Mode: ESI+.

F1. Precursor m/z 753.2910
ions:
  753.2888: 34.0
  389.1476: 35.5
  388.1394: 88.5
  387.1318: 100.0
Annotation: No confident match or formula. It comes off at 8.4 min.

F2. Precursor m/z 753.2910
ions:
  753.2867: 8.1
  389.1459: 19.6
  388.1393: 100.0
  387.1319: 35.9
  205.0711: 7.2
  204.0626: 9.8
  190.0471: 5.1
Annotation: Unknown. It comes off at 8.4 min.

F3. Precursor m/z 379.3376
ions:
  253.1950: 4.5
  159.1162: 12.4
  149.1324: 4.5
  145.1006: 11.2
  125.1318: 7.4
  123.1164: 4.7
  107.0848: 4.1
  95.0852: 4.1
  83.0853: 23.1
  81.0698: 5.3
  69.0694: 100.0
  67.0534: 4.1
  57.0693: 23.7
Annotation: The ion is C28H43+. Likely class: Steroids and steroid derivatives. It comes off at 8.4 min.
Ranked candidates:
- Ergosterol, CC(C)C(C)C=CC(C)C1CCC2C3=CC=C4CC(O)CCC4(C)C3CCC21C as [M+H-H2O]+, p=0.26
- CC(C)C(C)C=CC(C)C1CCC2C3C(O)C=C4CC(O)CCC4(C)C3CCC12C as [M+H-2H2O]+, p=0.08
- CC1=C(C=CC2=CCCC3(C)C2CCC3C(C)C=CC(C)C(C)C)CC(O)CC1 as [M+H-H2O]+, p=0.04
- ergosta-7,22-diene-3beta,6beta-diol, CC(C)C(C)C=CC(C)C1CCC2C3=CC(O)C4CC(O)CCC4(C)C3CCC21C as [M+H-2H2O]+, p=0.03
- not listed, p=0.59
Assigned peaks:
- 57.0693 C4H9+
- 67.0534 C5H7+
- 69.0694 C5H9+
- 81.0698 C6H9+
- 83.0853 C6H11+
- 95.0852 C7H11+
- 107.0848 C8H11+
- 123.1164 C9H15+
- 125.1318 C9H17+
- 145.1006 C11H13+
- 149.1324 C11H17+
- 159.1162 C12H15+
- 253.1950 C19H25+

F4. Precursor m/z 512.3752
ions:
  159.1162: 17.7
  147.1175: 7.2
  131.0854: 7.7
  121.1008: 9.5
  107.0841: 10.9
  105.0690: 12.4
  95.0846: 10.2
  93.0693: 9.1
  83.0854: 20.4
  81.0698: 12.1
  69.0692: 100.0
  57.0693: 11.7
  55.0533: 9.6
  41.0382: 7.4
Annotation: The ion is C32H50NO4+. Likely class: Steroids and steroid derivatives. It comes off at 8.4 min.
Assigned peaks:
- 41.0382 C3H5+
- 55.0533 C4H7+
- 57.0693 C4H9+
- 69.0692 C5H9+
- 81.0698 C6H9+
- 83.0854 C6H11+
- 93.0693 C7H9+
- 95.0846 C7H11+
- 105.0690 C8H9+
- 121.1008 C9H13+
- 131.0854 C10H11+
- 159.1162 C12H15+

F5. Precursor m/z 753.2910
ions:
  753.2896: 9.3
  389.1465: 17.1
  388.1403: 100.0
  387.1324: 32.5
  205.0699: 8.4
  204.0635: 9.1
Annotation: No confident match or formula. It comes off at 8.4 min.

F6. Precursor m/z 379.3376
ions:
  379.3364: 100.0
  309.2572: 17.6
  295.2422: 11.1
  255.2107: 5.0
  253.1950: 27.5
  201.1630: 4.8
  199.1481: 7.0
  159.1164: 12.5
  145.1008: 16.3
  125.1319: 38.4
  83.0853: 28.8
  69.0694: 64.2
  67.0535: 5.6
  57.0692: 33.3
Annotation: The ion is C28H43+. Likely class: Steroids and steroid derivatives. It comes off at 8.4 min.
Ranked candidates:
- Ergosterol, CC(C)C(C)C=CC(C)C1CCC2C3=CC=C4CC(O)CCC4(C)C3CCC21C as [M+H-H2O]+, p=0.26
- CC(C)C(C)C=CC(C)C1CCC2C3C(O)C=C4CC(O)CCC4(C)C3CCC12C as [M+H-2H2O]+, p=0.08
- CC1=C(C=CC2=CCCC3(C)C2CCC3C(C)C=CC(C)C(C)C)CC(O)CC1 as [M+H-H2O]+, p=0.04
- ergosta-7,22-diene-3beta,6beta-diol, CC(C)C(C)C=CC(C)C1CCC2C3=CC(O)C4CC(O)CCC4(C)C3CCC21C as [M+H-2H2O]+, p=0.03
- not listed, p=0.59
Assigned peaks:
- 57.0692 C4H9+
- 67.0535 C5H7+
- 69.0694 C5H9+
- 83.0853 C6H11+
- 125.1319 C9H17+
- 145.1008 C11H13+
- 159.1164 C12H15+
- 199.1481 C15H19+
- 201.1630 C15H21+
- 253.1950 C19H25+
- 255.2107 C19H27+
- 295.2422 C22H31+
- 309.2572 C23H33+
- 379.3364 precursor

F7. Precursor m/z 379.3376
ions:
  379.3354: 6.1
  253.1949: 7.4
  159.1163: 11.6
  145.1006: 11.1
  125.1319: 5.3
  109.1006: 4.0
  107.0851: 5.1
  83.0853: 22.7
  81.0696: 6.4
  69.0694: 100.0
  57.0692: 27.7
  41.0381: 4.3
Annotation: The ion is C28H43+. Likely class: Steroids and steroid derivatives. It comes off at 8.4 min.
Ranked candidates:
- Ergosterol, CC(C)C(C)C=CC(C)C1CCC2C3=CC=C4CC(O)CCC4(C)C3CCC21C as [M+H-H2O]+, p=0.26
- CC(C)C(C)C=CC(C)C1CCC2C3C(O)C=C4CC(O)CCC4(C)C3CCC12C as [M+H-2H2O]+, p=0.08
- CC1=C(C=CC2=CCCC3(C)C2CCC3C(C)C=CC(C)C(C)C)CC(O)CC1 as [M+H-H2O]+, p=0.04
- ergosta-7,22-diene-3beta,6beta-diol, CC(C)C(C)C=CC(C)C1CCC2C3=CC(O)C4CC(O)CCC4(C)C3CCC21C as [M+H-2H2O]+, p=0.03
- not listed, p=0.59
Assigned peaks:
- 41.0381 C3H5+
- 57.0692 C4H9+
- 69.0694 C5H9+
- 81.0696 C6H9+
- 83.0853 C6H11+
- 107.0851 C8H11+
- 109.1006 C8H13+
- 125.1319 C9H17+
- 145.1006 C11H13+
- 159.1163 C12H15+
- 253.1949 C19H25+
- 379.3354 precursor

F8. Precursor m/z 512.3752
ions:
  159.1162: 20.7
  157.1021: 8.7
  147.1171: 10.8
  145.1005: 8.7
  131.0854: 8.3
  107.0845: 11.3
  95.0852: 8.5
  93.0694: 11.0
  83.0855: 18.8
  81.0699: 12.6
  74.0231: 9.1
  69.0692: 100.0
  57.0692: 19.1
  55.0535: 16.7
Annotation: The ion is C32H50NO4+. Likely class: Steroids and steroid derivatives. It comes off at 8.4 min.
Assigned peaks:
- 55.0535 C4H7+
- 57.0692 C4H9+
- 69.0692 C5H9+
- 74.0231 C2H4NO2+
- 81.0699 C6H9+
- 83.0855 C6H11+
- 93.0694 C7H9+
- 95.0852 C7H11+
- 107.0845 C8H11+
- 131.0854 C10H11+
- 145.1005 C11H13+
- 147.1171 C11H15+
- 159.1162 C12H15+

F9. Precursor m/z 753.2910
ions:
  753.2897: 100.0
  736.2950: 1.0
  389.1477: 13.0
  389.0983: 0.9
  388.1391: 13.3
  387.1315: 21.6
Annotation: Unassigned. It comes off at 8.4 min.

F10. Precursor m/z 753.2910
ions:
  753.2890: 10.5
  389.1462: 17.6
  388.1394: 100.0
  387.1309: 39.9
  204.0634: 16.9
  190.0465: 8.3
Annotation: No confident match or formula. It comes off at 8.4 min.

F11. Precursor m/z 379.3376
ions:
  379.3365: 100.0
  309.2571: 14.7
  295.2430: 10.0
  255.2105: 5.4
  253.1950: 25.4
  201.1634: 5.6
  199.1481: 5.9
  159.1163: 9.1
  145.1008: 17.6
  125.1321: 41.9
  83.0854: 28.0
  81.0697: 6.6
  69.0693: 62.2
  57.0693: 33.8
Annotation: The ion is C28H43+. Likely class: Steroids and steroid derivatives. It comes off at 8.4 min.
Ranked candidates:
- Ergosterol, CC(C)C(C)C=CC(C)C1CCC2C3=CC=C4CC(O)CCC4(C)C3CCC21C as [M+H-H2O]+, p=0.26
- CC(C)C(C)C=CC(C)C1CCC2C3C(O)C=C4CC(O)CCC4(C)C3CCC12C as [M+H-2H2O]+, p=0.08
- CC1=C(C=CC2=CCCC3(C)C2CCC3C(C)C=CC(C)C(C)C)CC(O)CC1 as [M+H-H2O]+, p=0.04
- ergosta-7,22-diene-3beta,6beta-diol, CC(C)C(C)C=CC(C)C1CCC2C3=CC(O)C4CC(O)CCC4(C)C3CCC21C as [M+H-2H2O]+, p=0.03
- not listed, p=0.59
Assigned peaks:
- 57.0693 C4H9+
- 69.0693 C5H9+
- 81.0697 C6H9+
- 83.0854 C6H11+
- 125.1321 C9H17+
- 145.1008 C11H13+
- 159.1163 C12H15+
- 199.1481 C15H19+
- 201.1634 C15H21+
- 253.1950 C19H25+
- 255.2105 C19H27+
- 295.2430 C22H31+
- 309.2571 C23H33+
- 379.3365 precursor

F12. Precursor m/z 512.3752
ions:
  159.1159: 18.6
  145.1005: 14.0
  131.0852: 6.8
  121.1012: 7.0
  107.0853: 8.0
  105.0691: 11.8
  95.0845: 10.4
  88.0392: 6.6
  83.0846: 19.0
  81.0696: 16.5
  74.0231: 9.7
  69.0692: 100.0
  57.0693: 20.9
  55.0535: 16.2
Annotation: The ion is C32H50NO4+. Likely class: Steroids and steroid derivatives. It comes off at 8.5 min.
Assigned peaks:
- 55.0535 C4H7+
- 57.0693 C4H9+
- 69.0692 C5H9+
- 74.0231 C2H4NO2+
- 81.0696 C6H9+
- 83.0846 C6H11+
- 88.0392 C3H6NO2+
- 95.0845 C7H11+
- 105.0691 C8H9+
- 107.0853 C8H11+
- 121.1012 C9H13+
- 131.0852 C10H11+
- 145.1005 C11H13+
- 159.1159 C12H15+

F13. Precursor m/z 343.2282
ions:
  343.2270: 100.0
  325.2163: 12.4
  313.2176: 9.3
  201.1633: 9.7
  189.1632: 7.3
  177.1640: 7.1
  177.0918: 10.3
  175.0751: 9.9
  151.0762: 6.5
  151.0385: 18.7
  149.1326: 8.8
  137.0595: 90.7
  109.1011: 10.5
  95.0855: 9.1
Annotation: The ion is C22H31O3+. It comes off at 8.5 min.
Assigned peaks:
- 95.0855 C7H11+
- 109.1011 C8H13+
- 137.0595 C8H9O2+
- 149.1326 C11H17+
- 151.0385 C8H7O3+
- 175.0751 C11H11O2+
- 177.1640 C13H21+
- 189.1632 C14H21+
- 201.1633 C15H21+
- 325.2163 C22H29O2+
- 343.2270 precursor

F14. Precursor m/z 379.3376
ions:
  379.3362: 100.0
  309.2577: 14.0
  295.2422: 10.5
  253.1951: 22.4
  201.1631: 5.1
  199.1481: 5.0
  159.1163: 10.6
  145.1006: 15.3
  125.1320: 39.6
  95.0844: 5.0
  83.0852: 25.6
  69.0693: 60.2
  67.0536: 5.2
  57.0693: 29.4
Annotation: The ion is C28H43+. Likely class: Steroids and steroid derivatives. It comes off at 8.5 min.
Ranked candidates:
- Ergosterol, CC(C)C(C)C=CC(C)C1CCC2C3=CC=C4CC(O)CCC4(C)C3CCC21C as [M+H-H2O]+, p=0.26
- CC(C)C(C)C=CC(C)C1CCC2C3C(O)C=C4CC(O)CCC4(C)C3CCC12C as [M+H-2H2O]+, p=0.08
- CC1=C(C=CC2=CCCC3(C)C2CCC3C(C)C=CC(C)C(C)C)CC(O)CC1 as [M+H-H2O]+, p=0.04
- ergosta-7,22-diene-3beta,6beta-diol, CC(C)C(C)C=CC(C)C1CCC2C3=CC(O)C4CC(O)CCC4(C)C3CCC21C as [M+H-2H2O]+, p=0.03
- not listed, p=0.59
Assigned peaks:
- 57.0693 C4H9+
- 67.0536 C5H7+
- 69.0693 C5H9+
- 83.0852 C6H11+
- 95.0844 C7H11+
- 125.1320 C9H17+
- 145.1006 C11H13+
- 159.1163 C12H15+
- 199.1481 C15H19+
- 201.1631 C15H21+
- 253.1951 C19H25+
- 295.2422 C22H31+
- 309.2577 C23H33+
- 379.3362 precursor

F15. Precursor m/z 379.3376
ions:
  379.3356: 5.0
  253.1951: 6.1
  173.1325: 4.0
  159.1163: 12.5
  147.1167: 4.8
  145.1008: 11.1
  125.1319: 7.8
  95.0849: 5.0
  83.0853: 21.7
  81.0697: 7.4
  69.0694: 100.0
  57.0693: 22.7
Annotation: The ion is C28H43+. Likely class: Steroids and steroid derivatives. It comes off at 8.5 min.
Ranked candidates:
- Ergosterol, CC(C)C(C)C=CC(C)C1CCC2C3=CC=C4CC(O)CCC4(C)C3CCC21C as [M+H-H2O]+, p=0.26
- CC(C)C(C)C=CC(C)C1CCC2C3C(O)C=C4CC(O)CCC4(C)C3CCC12C as [M+H-2H2O]+, p=0.08
- CC1=C(C=CC2=CCCC3(C)C2CCC3C(C)C=CC(C)C(C)C)CC(O)CC1 as [M+H-H2O]+, p=0.04
- ergosta-7,22-diene-3beta,6beta-diol, CC(C)C(C)C=CC(C)C1CCC2C3=CC(O)C4CC(O)CCC4(C)C3CCC21C as [M+H-2H2O]+, p=0.03
- not listed, p=0.59
Assigned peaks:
- 57.0693 C4H9+
- 69.0694 C5H9+
- 81.0697 C6H9+
- 83.0853 C6H11+
- 95.0849 C7H11+
- 125.1319 C9H17+
- 145.1008 C11H13+
- 147.1167 C11H15+
- 159.1163 C12H15+
- 173.1325 C13H17+
- 253.1951 C19H25+
- 379.3356 precursor

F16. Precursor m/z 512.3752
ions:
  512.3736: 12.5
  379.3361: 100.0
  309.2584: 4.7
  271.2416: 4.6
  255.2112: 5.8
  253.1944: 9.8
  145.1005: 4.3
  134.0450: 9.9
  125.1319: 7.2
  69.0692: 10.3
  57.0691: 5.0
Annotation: The ion is C32H50NO4+. Likely class: Steroids and steroid derivatives. It comes off at 8.5 min.
Assigned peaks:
- 57.0691 C4H9+
- 69.0692 C5H9+
- 125.1319 C9H17+
- 134.0450 C4H8NO4+
- 145.1005 C11H13+
- 253.1944 C19H25+
- 255.2112 C19H27+
- 271.2416 C20H31+
- 309.2584 C23H33+
- 379.3361 C28H43+
- 512.3736 precursor

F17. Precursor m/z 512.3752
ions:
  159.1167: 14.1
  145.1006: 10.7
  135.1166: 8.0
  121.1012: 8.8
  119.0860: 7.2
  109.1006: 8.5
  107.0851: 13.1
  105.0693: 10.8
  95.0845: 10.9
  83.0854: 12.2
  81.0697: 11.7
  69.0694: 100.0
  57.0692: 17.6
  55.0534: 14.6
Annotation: The ion is C32H50NO4+. Likely class: Steroids and steroid derivatives. It comes off at 8.5 min.
Assigned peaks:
- 55.0534 C4H7+
- 57.0692 C4H9+
- 69.0694 C5H9+
- 81.0697 C6H9+
- 83.0854 C6H11+
- 95.0845 C7H11+
- 105.0693 C8H9+
- 107.0851 C8H11+
- 109.1006 C8H13+
- 119.0860 C9H11+
- 121.1012 C9H13+
- 135.1166 C10H15+
- 145.1006 C11H13+
- 159.1167 C12H15+

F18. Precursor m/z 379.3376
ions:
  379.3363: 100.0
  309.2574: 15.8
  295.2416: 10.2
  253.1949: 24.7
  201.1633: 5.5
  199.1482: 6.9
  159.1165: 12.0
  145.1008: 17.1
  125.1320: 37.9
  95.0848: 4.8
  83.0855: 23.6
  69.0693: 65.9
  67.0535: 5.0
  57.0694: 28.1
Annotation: The ion is C28H43+. Likely class: Steroids and steroid derivatives. It comes off at 8.5 min.
Ranked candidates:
- Ergosterol, CC(C)C(C)C=CC(C)C1CCC2C3=CC=C4CC(O)CCC4(C)C3CCC21C as [M+H-H2O]+, p=0.26
- CC(C)C(C)C=CC(C)C1CCC2C3C(O)C=C4CC(O)CCC4(C)C3CCC12C as [M+H-2H2O]+, p=0.08
- CC1=C(C=CC2=CCCC3(C)C2CCC3C(C)C=CC(C)C(C)C)CC(O)CC1 as [M+H-H2O]+, p=0.04
- ergosta-7,22-diene-3beta,6beta-diol, CC(C)C(C)C=CC(C)C1CCC2C3=CC(O)C4CC(O)CCC4(C)C3CCC21C as [M+H-2H2O]+, p=0.03
- not listed, p=0.59
Assigned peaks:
- 57.0694 C4H9+
- 67.0535 C5H7+
- 69.0693 C5H9+
- 83.0855 C6H11+
- 95.0848 C7H11+
- 125.1320 C9H17+
- 145.1008 C11H13+
- 159.1165 C12H15+
- 199.1482 C15H19+
- 201.1633 C15H21+
- 253.1949 C19H25+
- 295.2416 C22H31+
- 309.2574 C23H33+
- 379.3363 precursor

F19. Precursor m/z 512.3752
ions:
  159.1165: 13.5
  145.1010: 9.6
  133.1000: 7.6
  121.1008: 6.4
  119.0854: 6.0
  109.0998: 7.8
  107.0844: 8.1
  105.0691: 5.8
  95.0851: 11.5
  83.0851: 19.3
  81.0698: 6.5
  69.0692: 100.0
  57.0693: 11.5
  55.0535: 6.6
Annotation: The ion is C32H50NO4+. Likely class: Steroids and steroid derivatives. It comes off at 8.5 min.
Assigned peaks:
- 55.0535 C4H7+
- 57.0693 C4H9+
- 69.0692 C5H9+
- 81.0698 C6H9+
- 83.0851 C6H11+
- 95.0851 C7H11+
- 105.0691 C8H9+
- 107.0844 C8H11+
- 119.0854 C9H11+
- 121.1008 C9H13+
- 133.1000 C10H13+
- 145.1010 C11H13+
- 159.1165 C12H15+

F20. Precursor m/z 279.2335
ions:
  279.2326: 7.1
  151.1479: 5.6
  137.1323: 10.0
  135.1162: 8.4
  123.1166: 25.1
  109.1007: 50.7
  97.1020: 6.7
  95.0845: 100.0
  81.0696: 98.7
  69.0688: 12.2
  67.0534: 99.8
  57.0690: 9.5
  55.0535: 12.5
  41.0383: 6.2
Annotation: The ion is C18H31O2+. Likely class: Fatty Acyls. It comes off at 8.5 min.
Assigned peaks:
- 41.0383 C3H5+
- 55.0535 C4H7+
- 57.0690 C4H9+
- 67.0534 C5H7+
- 69.0688 C5H9+
- 81.0696 C6H9+
- 95.0845 C7H11+
- 109.1007 C8H13+
- 123.1166 C9H15+
- 135.1162 C10H15+
- 137.1323 C10H17+
- 151.1479 C11H19+
- 279.2326 precursor

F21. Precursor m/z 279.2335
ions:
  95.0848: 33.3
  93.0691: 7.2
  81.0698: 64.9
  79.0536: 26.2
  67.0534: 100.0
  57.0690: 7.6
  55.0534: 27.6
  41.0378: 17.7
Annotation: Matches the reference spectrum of FA 18:3: C18H30O2, ion [M+H]+. Belongs to fatty acid. It comes off at 8.5 min.
Assigned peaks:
- 55.0534 C4H7+
- 67.0534 C5H7+
- 79.0536 C6H7+
- 81.0698 C6H9+
- 93.0691 C7H9+
- 95.0848 C7H11+

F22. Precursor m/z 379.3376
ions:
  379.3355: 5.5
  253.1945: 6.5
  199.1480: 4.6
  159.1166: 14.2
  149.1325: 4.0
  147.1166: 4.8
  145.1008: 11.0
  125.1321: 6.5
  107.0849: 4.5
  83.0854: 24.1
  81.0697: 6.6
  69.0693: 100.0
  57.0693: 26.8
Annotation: The ion is C28H43+. Likely class: Steroids and steroid derivatives. It comes off at 8.5 min.
Ranked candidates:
- Ergosterol, CC(C)C(C)C=CC(C)C1CCC2C3=CC=C4CC(O)CCC4(C)C3CCC21C as [M+H-H2O]+, p=0.26
- CC(C)C(C)C=CC(C)C1CCC2C3C(O)C=C4CC(O)CCC4(C)C3CCC12C as [M+H-2H2O]+, p=0.08
- CC1=C(C=CC2=CCCC3(C)C2CCC3C(C)C=CC(C)C(C)C)CC(O)CC1 as [M+H-H2O]+, p=0.04
- ergosta-7,22-diene-3beta,6beta-diol, CC(C)C(C)C=CC(C)C1CCC2C3=CC(O)C4CC(O)CCC4(C)C3CCC21C as [M+H-2H2O]+, p=0.03
- not listed, p=0.59
Assigned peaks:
- 57.0693 C4H9+
- 69.0693 C5H9+
- 81.0697 C6H9+
- 83.0854 C6H11+
- 107.0849 C8H11+
- 125.1321 C9H17+
- 145.1008 C11H13+
- 147.1166 C11H15+
- 149.1325 C11H17+
- 159.1166 C12H15+
- 199.1480 C15H19+
- 253.1945 C19H25+
- 379.3355 precursor

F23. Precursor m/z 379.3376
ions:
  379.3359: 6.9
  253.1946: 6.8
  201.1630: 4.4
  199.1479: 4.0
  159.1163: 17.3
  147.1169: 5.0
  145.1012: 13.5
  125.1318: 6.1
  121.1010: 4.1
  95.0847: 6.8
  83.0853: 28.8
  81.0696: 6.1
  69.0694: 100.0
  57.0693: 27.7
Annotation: The ion is C28H43+. Likely class: Steroids and steroid derivatives. It comes off at 8.6 min.
Ranked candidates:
- Ergosterol, CC(C)C(C)C=CC(C)C1CCC2C3=CC=C4CC(O)CCC4(C)C3CCC21C as [M+H-H2O]+, p=0.26
- CC(C)C(C)C=CC(C)C1CCC2C3C(O)C=C4CC(O)CCC4(C)C3CCC12C as [M+H-2H2O]+, p=0.08
- CC1=C(C=CC2=CCCC3(C)C2CCC3C(C)C=CC(C)C(C)C)CC(O)CC1 as [M+H-H2O]+, p=0.04
- ergosta-7,22-diene-3beta,6beta-diol, CC(C)C(C)C=CC(C)C1CCC2C3=CC(O)C4CC(O)CCC4(C)C3CCC21C as [M+H-2H2O]+, p=0.03
- not listed, p=0.59
Assigned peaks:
- 57.0693 C4H9+
- 69.0694 C5H9+
- 81.0696 C6H9+
- 83.0853 C6H11+
- 95.0847 C7H11+
- 121.1010 C9H13+
- 125.1318 C9H17+
- 145.1012 C11H13+
- 147.1169 C11H15+
- 159.1163 C12H15+
- 199.1479 C15H19+
- 201.1630 C15H21+
- 253.1946 C19H25+
- 379.3359 precursor

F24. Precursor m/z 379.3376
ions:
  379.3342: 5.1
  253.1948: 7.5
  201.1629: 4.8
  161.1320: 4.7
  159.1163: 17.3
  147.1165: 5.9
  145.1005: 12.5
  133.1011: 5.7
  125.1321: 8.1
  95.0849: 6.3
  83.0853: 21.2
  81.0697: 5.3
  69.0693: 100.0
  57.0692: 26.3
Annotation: The ion is C28H43+. Likely class: Steroids and steroid derivatives. It comes off at 8.6 min.
Ranked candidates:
- Ergosterol, CC(C)C(C)C=CC(C)C1CCC2C3=CC=C4CC(O)CCC4(C)C3CCC21C as [M+H-H2O]+, p=0.26
- CC(C)C(C)C=CC(C)C1CCC2C3C(O)C=C4CC(O)CCC4(C)C3CCC12C as [M+H-2H2O]+, p=0.08
- CC1=C(C=CC2=CCCC3(C)C2CCC3C(C)C=CC(C)C(C)C)CC(O)CC1 as [M+H-H2O]+, p=0.04
- ergosta-7,22-diene-3beta,6beta-diol, CC(C)C(C)C=CC(C)C1CCC2C3=CC(O)C4CC(O)CCC4(C)C3CCC21C as [M+H-2H2O]+, p=0.03
- not listed, p=0.59
Assigned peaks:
- 57.0692 C4H9+
- 69.0693 C5H9+
- 81.0697 C6H9+
- 83.0853 C6H11+
- 95.0849 C7H11+
- 125.1321 C9H17+
- 133.1011 C10H13+
- 145.1005 C11H13+
- 147.1165 C11H15+
- 159.1163 C12H15+
- 161.1320 C12H17+
- 201.1629 C15H21+
- 253.1948 C19H25+
- 379.3342 precursor

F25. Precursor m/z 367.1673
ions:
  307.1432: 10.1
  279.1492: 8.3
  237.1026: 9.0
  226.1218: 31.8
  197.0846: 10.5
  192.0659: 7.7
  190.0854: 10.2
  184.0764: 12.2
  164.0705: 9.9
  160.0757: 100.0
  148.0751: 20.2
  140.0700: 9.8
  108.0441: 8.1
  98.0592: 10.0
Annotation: Likely formula C21H22N2O4 ([M+H]+, ion C21H23N2O4+). It comes off at 8.6 min.
Ranked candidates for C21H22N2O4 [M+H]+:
- Speradine a, CC(=O)C1=C(O)C2C3C4C(=O)N(C)c5cccc(c54)CC3C(C)(C)N2C1=O, p=0.24
- not listed, p=0.76
Assigned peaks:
- 98.0592 C5H8NO+
- 108.0441 C6H6NO+
- 140.0700 C7H10NO2+
- 148.0751 C9H10NO+
- 160.0757 C10H10NO+
- 164.0705 C9H10NO2+
- 190.0854 C11H12NO2+
- 192.0659 C10H10NO3+
- 226.1218 C15H16NO+
- 237.1026 C15H13N2O+
- 279.1492 C18H19N2O+
- 307.1432 C19H19N2O2+

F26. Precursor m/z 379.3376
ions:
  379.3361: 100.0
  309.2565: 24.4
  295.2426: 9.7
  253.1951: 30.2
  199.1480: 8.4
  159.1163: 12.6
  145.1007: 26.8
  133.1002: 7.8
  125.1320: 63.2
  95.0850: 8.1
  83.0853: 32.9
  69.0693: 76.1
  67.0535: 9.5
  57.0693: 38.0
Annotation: The ion is C28H43+. Likely class: Steroids and steroid derivatives. It comes off at 8.6 min.
Ranked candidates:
- Ergosterol, CC(C)C(C)C=CC(C)C1CCC2C3=CC=C4CC(O)CCC4(C)C3CCC21C as [M+H-H2O]+, p=0.26
- CC(C)C(C)C=CC(C)C1CCC2C3C(O)C=C4CC(O)CCC4(C)C3CCC12C as [M+H-2H2O]+, p=0.08
- CC1=C(C=CC2=CCCC3(C)C2CCC3C(C)C=CC(C)C(C)C)CC(O)CC1 as [M+H-H2O]+, p=0.04
- ergosta-7,22-diene-3beta,6beta-diol, CC(C)C(C)C=CC(C)C1CCC2C3=CC(O)C4CC(O)CCC4(C)C3CCC21C as [M+H-2H2O]+, p=0.03
- not listed, p=0.59
Assigned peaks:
- 57.0693 C4H9+
- 67.0535 C5H7+
- 69.0693 C5H9+
- 83.0853 C6H11+
- 95.0850 C7H11+
- 125.1320 C9H17+
- 133.1002 C10H13+
- 145.1007 C11H13+
- 159.1163 C12H15+
- 199.1480 C15H19+
- 253.1951 C19H25+
- 295.2426 C22H31+
- 309.2565 C23H33+
- 379.3361 precursor

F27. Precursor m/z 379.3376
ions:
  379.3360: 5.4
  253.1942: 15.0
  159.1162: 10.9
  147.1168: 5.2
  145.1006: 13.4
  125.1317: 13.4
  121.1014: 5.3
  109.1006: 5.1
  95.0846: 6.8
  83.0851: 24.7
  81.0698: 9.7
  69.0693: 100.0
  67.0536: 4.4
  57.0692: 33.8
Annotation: The ion is C28H43+. Likely class: Steroids and steroid derivatives. It comes off at 8.6 min.
Ranked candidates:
- Ergosterol, CC(C)C(C)C=CC(C)C1CCC2C3=CC=C4CC(O)CCC4(C)C3CCC21C as [M+H-H2O]+, p=0.26
- CC(C)C(C)C=CC(C)C1CCC2C3C(O)C=C4CC(O)CCC4(C)C3CCC12C as [M+H-2H2O]+, p=0.08
- CC1=C(C=CC2=CCCC3(C)C2CCC3C(C)C=CC(C)C(C)C)CC(O)CC1 as [M+H-H2O]+, p=0.04
- ergosta-7,22-diene-3beta,6beta-diol, CC(C)C(C)C=CC(C)C1CCC2C3=CC(O)C4CC(O)CCC4(C)C3CCC21C as [M+H-2H2O]+, p=0.03
- not listed, p=0.59
Assigned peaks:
- 57.0692 C4H9+
- 67.0536 C5H7+
- 69.0693 C5H9+
- 81.0698 C6H9+
- 83.0851 C6H11+
- 95.0846 C7H11+
- 109.1006 C8H13+
- 121.1014 C9H13+
- 125.1317 C9H17+
- 145.1006 C11H13+
- 147.1168 C11H15+
- 159.1162 C12H15+
- 253.1942 C19H25+
- 379.3360 precursor

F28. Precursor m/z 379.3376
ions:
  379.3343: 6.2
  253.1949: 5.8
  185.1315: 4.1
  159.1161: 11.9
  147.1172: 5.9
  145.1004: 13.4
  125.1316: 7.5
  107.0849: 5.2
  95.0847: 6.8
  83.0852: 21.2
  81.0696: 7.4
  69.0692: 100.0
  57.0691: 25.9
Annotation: The ion is C28H43+. Likely class: Steroids and steroid derivatives. It comes off at 8.7 min.
Ranked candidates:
- Ergosterol, CC(C)C(C)C=CC(C)C1CCC2C3=CC=C4CC(O)CCC4(C)C3CCC21C as [M+H-H2O]+, p=0.26
- CC(C)C(C)C=CC(C)C1CCC2C3C(O)C=C4CC(O)CCC4(C)C3CCC12C as [M+H-2H2O]+, p=0.08
- CC1=C(C=CC2=CCCC3(C)C2CCC3C(C)C=CC(C)C(C)C)CC(O)CC1 as [M+H-H2O]+, p=0.04
- ergosta-7,22-diene-3beta,6beta-diol, CC(C)C(C)C=CC(C)C1CCC2C3=CC(O)C4CC(O)CCC4(C)C3CCC21C as [M+H-2H2O]+, p=0.03
- not listed, p=0.59
Assigned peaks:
- 57.0691 C4H9+
- 69.0692 C5H9+
- 81.0696 C6H9+
- 83.0852 C6H11+
- 95.0847 C7H11+
- 107.0849 C8H11+
- 125.1316 C9H17+
- 145.1004 C11H13+
- 147.1172 C11H15+
- 159.1161 C12H15+
- 185.1315 C14H17+
- 253.1949 C19H25+
- 379.3343 precursor

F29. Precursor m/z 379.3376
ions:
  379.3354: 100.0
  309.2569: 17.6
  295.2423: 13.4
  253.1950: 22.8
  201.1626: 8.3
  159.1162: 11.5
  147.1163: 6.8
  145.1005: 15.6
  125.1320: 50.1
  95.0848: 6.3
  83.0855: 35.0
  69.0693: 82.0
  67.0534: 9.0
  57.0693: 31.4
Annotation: The ion is C28H43+. Likely class: Steroids and steroid derivatives. It comes off at 8.7 min.
Ranked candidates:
- Ergosterol, CC(C)C(C)C=CC(C)C1CCC2C3=CC=C4CC(O)CCC4(C)C3CCC21C as [M+H-H2O]+, p=0.26
- CC(C)C(C)C=CC(C)C1CCC2C3C(O)C=C4CC(O)CCC4(C)C3CCC12C as [M+H-2H2O]+, p=0.08
- CC1=C(C=CC2=CCCC3(C)C2CCC3C(C)C=CC(C)C(C)C)CC(O)CC1 as [M+H-H2O]+, p=0.04
- ergosta-7,22-diene-3beta,6beta-diol, CC(C)C(C)C=CC(C)C1CCC2C3=CC(O)C4CC(O)CCC4(C)C3CCC21C as [M+H-2H2O]+, p=0.03
- not listed, p=0.59
Assigned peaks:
- 57.0693 C4H9+
- 67.0534 C5H7+
- 69.0693 C5H9+
- 83.0855 C6H11+
- 95.0848 C7H11+
- 125.1320 C9H17+
- 145.1005 C11H13+
- 147.1163 C11H15+
- 159.1162 C12H15+
- 201.1626 C15H21+
- 253.1950 C19H25+
- 295.2423 C22H31+
- 309.2569 C23H33+
- 379.3354 precursor

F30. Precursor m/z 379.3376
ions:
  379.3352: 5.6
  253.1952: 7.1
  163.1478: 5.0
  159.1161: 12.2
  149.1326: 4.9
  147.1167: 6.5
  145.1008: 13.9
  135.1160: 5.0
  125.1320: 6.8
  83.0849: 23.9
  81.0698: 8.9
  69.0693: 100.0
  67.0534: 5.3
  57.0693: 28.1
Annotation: The ion is C28H43+. Likely class: Steroids and steroid derivatives. It comes off at 8.7 min.
Ranked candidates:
- Ergosterol, CC(C)C(C)C=CC(C)C1CCC2C3=CC=C4CC(O)CCC4(C)C3CCC21C as [M+H-H2O]+, p=0.26
- CC(C)C(C)C=CC(C)C1CCC2C3C(O)C=C4CC(O)CCC4(C)C3CCC12C as [M+H-2H2O]+, p=0.08
- CC1=C(C=CC2=CCCC3(C)C2CCC3C(C)C=CC(C)C(C)C)CC(O)CC1 as [M+H-H2O]+, p=0.04
- ergosta-7,22-diene-3beta,6beta-diol, CC(C)C(C)C=CC(C)C1CCC2C3=CC(O)C4CC(O)CCC4(C)C3CCC21C as [M+H-2H2O]+, p=0.03
- not listed, p=0.59
Assigned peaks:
- 57.0693 C4H9+
- 67.0534 C5H7+
- 69.0693 C5H9+
- 81.0698 C6H9+
- 83.0849 C6H11+
- 125.1320 C9H17+
- 135.1160 C10H15+
- 145.1008 C11H13+
- 147.1167 C11H15+
- 149.1326 C11H17+
- 159.1161 C12H15+
- 163.1478 C12H19+
- 253.1952 C19H25+
- 379.3352 precursor

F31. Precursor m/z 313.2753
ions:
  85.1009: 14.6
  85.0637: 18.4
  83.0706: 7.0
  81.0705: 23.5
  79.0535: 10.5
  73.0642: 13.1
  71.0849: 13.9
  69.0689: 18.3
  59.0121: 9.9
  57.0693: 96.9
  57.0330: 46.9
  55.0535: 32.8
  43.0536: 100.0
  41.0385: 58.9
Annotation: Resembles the [M+H-H2O]+ spectrum of MG 18:1 (m/z 339.2894); the precursor differs by -C2H2. That gives C19H37O3+. The formula is firmer than the structure. It comes off at 8.7 min.
Assigned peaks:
- 41.0385 C3H5+
- 43.0536 C3H7+
- 55.0535 C4H7+
- 57.0330 C3H5O+
- 57.0693 C4H9+
- 69.0689 C5H9+
- 71.0849 C5H11+
- 73.0642 C4H9O+
- 79.0535 C6H7+
- 81.0705 C6H9+
- 85.0637 C5H9O+
- 85.1009 C6H13+

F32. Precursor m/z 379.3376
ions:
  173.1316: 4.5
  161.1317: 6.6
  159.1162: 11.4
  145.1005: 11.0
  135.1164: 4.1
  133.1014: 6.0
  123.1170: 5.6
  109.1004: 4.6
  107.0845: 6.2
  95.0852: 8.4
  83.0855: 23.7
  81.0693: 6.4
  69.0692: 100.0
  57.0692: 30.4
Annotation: The ion is C28H43+. Likely class: Steroids and steroid derivatives. It comes off at 8.7 min.
Ranked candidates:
- Ergosterol, CC(C)C(C)C=CC(C)C1CCC2C3=CC=C4CC(O)CCC4(C)C3CCC21C as [M+H-H2O]+, p=0.30
- CC1=C(C=CC2=CCCC3(C)C2CCC3C(C)C=CC(C)C(C)C)CC(O)CC1 as [M+H-H2O]+, p=0.04
- 5alpha-ergosta-7,22-diene-3beta,5-diol, CC(C)C(C)C=CC(C)C1CCC2C3=CCC4(O)CC(O)CCC4(C)C3CCC21C as [M+H-2H2O]+, p=0.04
- CC(C)C(C)C=CC(C)C1CCC2C3C(O)C=C4CC(O)CCC4(C)C3CCC12C as [M+H-2H2O]+, p=0.04
- not listed, p=0.58
Assigned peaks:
- 57.0692 C4H9+
- 69.0692 C5H9+
- 81.0693 C6H9+
- 83.0855 C6H11+
- 95.0852 C7H11+
- 107.0845 C8H11+
- 109.1004 C8H13+
- 123.1170 C9H15+
- 133.1014 C10H13+
- 135.1164 C10H15+
- 145.1005 C11H13+
- 159.1162 C12H15+
- 161.1317 C12H17+
- 173.1316 C13H17+

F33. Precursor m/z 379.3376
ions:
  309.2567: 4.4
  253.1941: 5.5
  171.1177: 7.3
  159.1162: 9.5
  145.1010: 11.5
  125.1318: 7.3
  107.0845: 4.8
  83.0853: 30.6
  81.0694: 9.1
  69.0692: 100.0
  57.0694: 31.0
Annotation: The ion is C28H43+. Likely class: Steroids and steroid derivatives. It comes off at 8.8 min.
Ranked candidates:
- Ergosterol, CC(C)C(C)C=CC(C)C1CCC2C3=CC=C4CC(O)CCC4(C)C3CCC21C as [M+H-H2O]+, p=0.26
- CC(C)C(C)C=CC(C)C1CCC2C3C(O)C=C4CC(O)CCC4(C)C3CCC12C as [M+H-2H2O]+, p=0.08
- CC1=C(C=CC2=CCCC3(C)C2CCC3C(C)C=CC(C)C(C)C)CC(O)CC1 as [M+H-H2O]+, p=0.04
- ergosta-7,22-diene-3beta,6beta-diol, CC(C)C(C)C=CC(C)C1CCC2C3=CC(O)C4CC(O)CCC4(C)C3CCC21C as [M+H-2H2O]+, p=0.03
- not listed, p=0.59
Assigned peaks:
- 57.0694 C4H9+
- 69.0692 C5H9+
- 81.0694 C6H9+
- 83.0853 C6H11+
- 107.0845 C8H11+
- 125.1318 C9H17+
- 145.1010 C11H13+
- 159.1162 C12H15+
- 253.1941 C19H25+
- 309.2567 C23H33+

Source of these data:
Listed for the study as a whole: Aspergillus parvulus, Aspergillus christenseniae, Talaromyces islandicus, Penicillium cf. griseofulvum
MS platform: 6545 Q-TOF LC/MS
Study design: Screening of filamentous fungi for production of quinones (toluquinone, terreic acid, anthraquinones) on several agar and liquid media. Extracts of colonies, agar or supernatant were analysed by UHPLC-DAD-QTOF MS to see which strains and media yield the quinones.
Study: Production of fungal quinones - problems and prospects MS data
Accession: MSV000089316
